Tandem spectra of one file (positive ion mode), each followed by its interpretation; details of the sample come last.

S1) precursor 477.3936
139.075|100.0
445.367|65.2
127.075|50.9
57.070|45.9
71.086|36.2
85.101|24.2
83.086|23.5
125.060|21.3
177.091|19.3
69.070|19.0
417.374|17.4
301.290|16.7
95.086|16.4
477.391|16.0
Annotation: The ion is C30H53O4+. Retention time: 538 s.
Assigned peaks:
  57.070 C4H9+
  69.070 C5H9+
  71.086 C5H11+
  83.086 C6H11+
  85.101 C6H13+
  95.086 C7H11+
  125.060 C7H9O2+
  127.075 C7H11O2+
  139.075 C8H11O2+
  177.091 C11H13O2+
  301.290 C22H37+ (C8H16O4 lost)
  417.374 C28H49O2+ (C2H4O2 lost)
  445.367 C29H49O3+ (CH4O lost)
  477.391 C30H53O4+ precursor

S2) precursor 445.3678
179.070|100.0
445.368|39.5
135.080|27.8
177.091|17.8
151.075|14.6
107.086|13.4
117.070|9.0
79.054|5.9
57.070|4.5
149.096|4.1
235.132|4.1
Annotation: The ion is C29H49O3+. Retention time: 539 s.
Assigned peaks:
  57.070 C4H9+
  79.054 C6H7+
  107.086 C8H11+
  117.070 C9H9+
  135.080 C9H11O+
  149.096 C10H13O+
  151.075 C9H11O2+
  177.091 C11H13O2+
  179.070 C10H11O3+
  235.132 C14H19O3+
  445.368 C29H49O3+ precursor

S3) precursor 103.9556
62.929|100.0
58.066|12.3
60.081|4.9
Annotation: Unknown. Retention time: 546 s.

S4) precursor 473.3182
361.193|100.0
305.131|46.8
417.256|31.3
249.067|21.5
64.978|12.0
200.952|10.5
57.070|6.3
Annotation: Likely formula C29H45O3P ([M+H]+, ion C29H46O3P+). Retention time: 547 s.
Candidates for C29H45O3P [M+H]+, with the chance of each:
  CC(C)(C)c1ccc(OP(C)(=O)Oc2ccc(C(C)(C)C)cc2C(C)(C)C)c(C(C)(C)C)c1 (0.25)
  bis(2,4-ditert-butylphenyl) methyl phosphite, COP(Oc1ccc(C(C)(C)C)cc1C(C)(C)C)Oc1ccc(C(C)(C)C)cc1C(C)(C)C (0.14)
  Cc1cc(C(C)(C)C)c(OP(O)Oc2ccc(C(C)(C)C)cc2C(C)(C)C)c(C(C)(C)C)c1 (0.11)
  something else (0.50)
Assigned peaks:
  57.070 C4H9+
  249.067 C13H14O3P+
  305.131 C17H22O3P+ (C12H24 lost)
  361.193 C21H30O3P+ (C8H16 lost)
  417.256 C25H38O3P+ (C4H8 lost)

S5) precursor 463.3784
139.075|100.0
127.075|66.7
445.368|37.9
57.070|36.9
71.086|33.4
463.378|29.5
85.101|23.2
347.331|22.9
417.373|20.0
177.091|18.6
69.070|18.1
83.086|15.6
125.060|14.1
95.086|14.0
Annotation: The ion is C29H51O4+. Retention time: 554 s.
Assigned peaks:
  57.070 C4H9+
  69.070 C5H9+
  71.086 C5H11+
  83.086 C6H11+
  85.101 C6H13+
  95.086 C7H11+
  125.060 C7H9O2+
  127.075 C7H11O2+
  139.075 C8H11O2+
  177.091 C11H13O2+
  347.331 C24H43O+ (C5H8O3 lost)
  417.373 C28H49O2+ (CH2O2 lost)
  445.368 C29H49O3+ (H2O lost)
  463.378 C29H51O4+ precursor

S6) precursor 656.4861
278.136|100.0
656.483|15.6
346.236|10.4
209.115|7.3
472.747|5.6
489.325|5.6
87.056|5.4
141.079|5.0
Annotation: Not annotated. Retention time: 559 s.

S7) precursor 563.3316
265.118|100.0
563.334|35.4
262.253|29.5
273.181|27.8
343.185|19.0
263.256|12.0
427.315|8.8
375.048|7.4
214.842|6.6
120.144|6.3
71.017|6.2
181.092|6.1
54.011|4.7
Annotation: No annotation. Retention time: 560 s.

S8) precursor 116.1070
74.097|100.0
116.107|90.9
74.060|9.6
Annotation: The ion is C6H14NO+. Likely class: Carboxylic acids and derivatives. Retention time: 565 s.
Assigned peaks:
  74.060 C3H8NO+ (C3H6 lost)
  74.097 C4H12N+ (C2H2O lost)
  116.107 C6H14NO+ precursor

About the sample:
Source given for the study: environmental samples
Acquired on: Q Exactive
Method: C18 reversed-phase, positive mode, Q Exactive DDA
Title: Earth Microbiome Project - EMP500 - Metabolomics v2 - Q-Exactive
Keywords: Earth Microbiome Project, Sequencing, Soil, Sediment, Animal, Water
